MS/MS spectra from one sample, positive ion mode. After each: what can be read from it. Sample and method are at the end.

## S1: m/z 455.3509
69.0702:226 = C5H9+
81.0700:304 = C6H9+
83.0856:152 = C6H11+
95.0855:578 = C7H11+
107.0857:211 = C8H11+
109.1012:358 = C8H13+
119.0859:136 = C9H11+
121.1015:359 = C9H13+
123.1170:187 = C9H15+
133.1014:278 = C10H13+
135.1171:169 = C10H15+
137.1330:133 = C10H17+
147.1171:140 = C11H15+
149.1325:423 = C11H17+
165.0913:120 = C10H13O2+
173.1328:157 = C13H17+
175.1484:130 = C13H19+
184.8891:109
191.1434:161 = C13H19O+
437.3420:999 = C30H45O2+ loss of H2O
438.3455:308
455.3483:221 = C30H47O3+ (precursor)
What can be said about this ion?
Likely formula C30H46O3 ([M+H]+, ion C30H47O3+). Estimated probability 0.78. RT 421 s.

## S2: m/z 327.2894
55.0547:295 = C4H7+
57.0704:952 = C4H9+
67.0546:406 = C5H7+
69.0702:624 = C5H9+
71.0858:859 = C5H11+
81.0701:999 = C6H9+
83.0857:778 = C6H11+
95.0856:611 = C7H11+
97.1013:767 = C7H13+
98.9843:299
107.0857:352 = C8H11+
109.1014:504 = C8H13+
111.1170:405 = C8H15+
123.1171:470 = C9H15+
133.1016:337 = C10H13+ loss of C10H26O3
141.1278:750 = C9H17O+ loss of C11H22O2
149.1328:201 = C11H17+ loss of C9H22O3
245.2264:512 = C18H29+ loss of C2H10O3
253.2530:230 = C17H33O+ loss of C3H6O2
263.2371:366 = C18H31O+ loss of C2H8O2
281.2476:270 = C18H33O2+ loss of C2H6O
299.2582:655 = C18H35O3+ loss of C2H4
Annotation?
The ion is C20H39O3+. Estimated probability 1.00. RT 424 s.

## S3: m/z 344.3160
57.0704:456 = C4H9+
67.0546:214 = C5H7+
69.0702:349 = C5H9+
71.0858:450 = C5H11+
81.0701:489 = C6H9+
83.0857:498 = C6H11+
95.0856:360 = C7H11+
97.1013:519 = C7H13+
107.0857:204 = C8H11+
109.1014:282 = C8H13+
111.1170:264 = C8H15+
123.1171:299 = C9H15+
133.1015:174 = C10H13+
141.1278:437 = C9H17O+
147.1171:131 = C11H15+ loss of C9H27NO3
245.2265:353 = C18H29+ loss of C2H13NO3
253.2528:129 = C17H33O+ loss of C3H9NO2
263.2370:327 = C18H31O+ loss of C2H11NO2
281.2476:190 = C18H33O2+ loss of C2H9NO
299.2582:999 = C18H35O3+ loss of C2H7N
300.2616:226
327.2893:130 = C20H39O3+ loss of NH3
Annotation?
The ion is C20H42NO3+. Estimated probability 1.00. RT 424 s.

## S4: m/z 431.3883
69.0702:46 = C5H9+
83.0857:37
89.0597:36
90.9767:44
95.0856:39
97.1013:35
109.1013:33
119.0859:31
149.0963:999 = C10H13O+
150.0678:59
150.0996:140
151.0755:274 = C9H11O2+
158.9642:55
191.1070:72 = C12H15O2+
226.9515:49
414.3495:420
415.3527:95
Identity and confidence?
Ion formula probably C29H51O2+. Estimated probability 0.76. RT 426 s.

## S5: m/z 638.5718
67.0546:367 = C5H7+
69.0702:378 = C5H9+
79.0545:212 = C6H7+
81.0337:406 = C5H5O+
81.0701:571 = C6H9+
83.0857:246 = C6H11+
91.0543:202 = C7H7+
93.0700:271 = C7H9+
95.0856:711 = C7H11+
105.0700:211 = C8H9+
107.0857:237 = C8H11+
109.1014:338 = C8H13+
119.0858:248 = C9H11+
121.1015:410 = C9H13+
133.1015:301 = C10H13+
135.1172:236 = C10H15+
145.1015:231 = C11H13+
285.2580:216 = C21H33+
303.2684:886 = C21H35O+
304.2722:256
321.2790:999 = C21H37O2+
322.2829:262
Which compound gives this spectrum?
Ion formula probably C39H76NO5+. This ion alone may not settle the call. Estimated probability 0.86. RT 426 s.

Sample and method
Organism or sample type: Homo sapiens
Acquired on: Q Exactive
Study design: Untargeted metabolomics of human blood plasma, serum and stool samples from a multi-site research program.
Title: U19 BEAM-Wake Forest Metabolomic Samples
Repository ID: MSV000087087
